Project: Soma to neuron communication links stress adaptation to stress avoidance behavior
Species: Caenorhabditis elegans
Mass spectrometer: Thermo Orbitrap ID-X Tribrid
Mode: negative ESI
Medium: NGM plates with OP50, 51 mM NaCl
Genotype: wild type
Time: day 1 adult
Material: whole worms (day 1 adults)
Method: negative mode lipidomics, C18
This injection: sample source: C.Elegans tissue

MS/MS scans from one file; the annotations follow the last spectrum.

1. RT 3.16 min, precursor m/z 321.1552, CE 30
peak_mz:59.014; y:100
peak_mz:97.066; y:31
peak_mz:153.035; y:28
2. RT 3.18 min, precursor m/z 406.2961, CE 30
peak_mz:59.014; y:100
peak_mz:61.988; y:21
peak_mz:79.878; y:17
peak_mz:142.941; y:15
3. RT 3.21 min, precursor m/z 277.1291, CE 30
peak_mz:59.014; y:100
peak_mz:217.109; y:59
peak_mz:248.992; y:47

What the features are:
1 (321.1552): The ion is C14H25O8-.
Peak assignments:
- 97.066 = C6H9O-
- 59.014 = C2H3O2-
2 (406.2961): The ion is C24H40NO4-.
Peak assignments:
- 59.014 = C2H3O2-
3 (277.1291): The ion is C12H21O7-.
Peak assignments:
- 217.109 = C10H17O5- (C2H4O2 lost)
- 59.014 = C2H3O2-
